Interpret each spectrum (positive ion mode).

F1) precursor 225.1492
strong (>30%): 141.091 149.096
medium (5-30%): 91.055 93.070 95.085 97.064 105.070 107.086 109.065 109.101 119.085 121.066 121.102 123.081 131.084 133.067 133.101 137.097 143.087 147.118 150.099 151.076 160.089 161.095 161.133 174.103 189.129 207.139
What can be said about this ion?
Ion C13H21O3+, likely [M+H]+ of C13H20O3; structure open. Retention time: 4.0 min.
Peaks: 161.133: C12H17+ (CH2O2 + H2O lost); 151.076: C9H11O2+ (C4H10O lost); 149.096: C10H13O+ (C3H8O2 lost); 141.091: C8H13O2+ (C5H8O lost); 133.101: C10H13+ (C3H8O3 lost); 123.081: C8H11O+; 121.066: C8H9O+; 119.085: C9H11+; 109.101: C8H13+; 109.065: C7H9O+; 107.086: C8H11+; 105.070: C8H9+; 95.085: C7H11+; 93.070: C7H9+; 91.055: C7H7+

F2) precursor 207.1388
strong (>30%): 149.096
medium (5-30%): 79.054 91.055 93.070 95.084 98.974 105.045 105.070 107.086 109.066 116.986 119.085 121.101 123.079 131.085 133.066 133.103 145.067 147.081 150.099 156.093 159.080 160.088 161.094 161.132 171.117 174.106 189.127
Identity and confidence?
The ion is C13H19O2+. Retention time: 4.0 min.
Peaks: 189.127: C13H17O+ (H2O lost); 171.117: C13H15+ (2 H2O lost); 161.132: C12H17+ (CH2O2 lost); 159.080: C11H11O+ (C2H8O lost); 149.096: C10H13O+ (C3H6O lost); 147.081: C10H11O+ (C3H8O lost); 131.085: C10H11+ (C3H8O2 lost); 121.101: C9H13+ (C4H6O2 lost); 119.085: C9H11+ (C4H8O2 lost); 109.066: C7H9O+ (C6H10O lost); 107.086: C8H11+; 105.070: C8H9+; 93.070: C7H9+; 91.055: C7H7+; 79.054: C6H7+

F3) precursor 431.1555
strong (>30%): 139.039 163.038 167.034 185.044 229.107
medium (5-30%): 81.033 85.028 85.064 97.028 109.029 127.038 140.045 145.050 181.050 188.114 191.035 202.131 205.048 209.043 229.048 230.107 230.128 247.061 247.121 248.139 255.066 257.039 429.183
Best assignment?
Ion C19H27O11+, likely [M+H]+ of C19H26O11; structure open. Retention time: 3.8 min.
Peaks: 229.107: C11H17O5+; 185.044: C8H9O5+; 181.050: C9H9O4+; 167.034: C8H7O4+; 163.038: C9H7O3+; 145.050: C6H9O4+; 139.039: C7H7O3+; 127.038: C6H7O3+; 109.029: C6H5O2+; 97.028: C5H5O2+; 85.064: C5H9O+; 85.028: C4H5O2+; 81.033: C5H5O+

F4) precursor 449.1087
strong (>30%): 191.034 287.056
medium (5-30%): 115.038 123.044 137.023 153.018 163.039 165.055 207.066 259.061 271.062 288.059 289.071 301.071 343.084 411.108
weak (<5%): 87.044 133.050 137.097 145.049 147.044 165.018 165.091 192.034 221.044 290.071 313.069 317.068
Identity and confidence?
The ion is C21H21O11+. Retention time: 4.0 min.
Peaks: 301.071: C16H13O6+; 289.071: C15H13O6+; 287.056: C15H11O6+; 259.061: C14H11O5+; 191.034: C10H7O4+; 165.055: C9H9O3+; 163.039: C9H7O3+; 153.018: C7H5O4+; 147.044: C9H7O2+; 137.023: C7H5O3+; 133.050: C5H9O4+; 123.044: C7H7O2+; 115.038: C5H7O3+

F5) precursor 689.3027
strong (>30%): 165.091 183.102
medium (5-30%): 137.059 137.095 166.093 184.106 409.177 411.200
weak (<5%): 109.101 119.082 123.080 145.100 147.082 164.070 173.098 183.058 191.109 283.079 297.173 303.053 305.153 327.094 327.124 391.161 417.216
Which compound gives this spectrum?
The ion is C32H49O16+. Retention time: 3.9 min.
Peaks: 411.200: C21H31O8+; 183.102: C10H15O3+; 165.091: C10H13O2+; 137.095: C9H13O+; 137.059: C8H9O2+; 123.080: C8H11O+

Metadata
Source given for the study: food metagenome
MS platform: maXis
This injection: setting: solid material, frozen; material: Peach_raw; method: C18 reverse phase UHPLC, ESI positive, Bruker maXis impact HD; food category: food_source_plant; extract: ethanol-water (19:1)
Data set: GFOP - Food - Beverage - Data set 1
Keywords: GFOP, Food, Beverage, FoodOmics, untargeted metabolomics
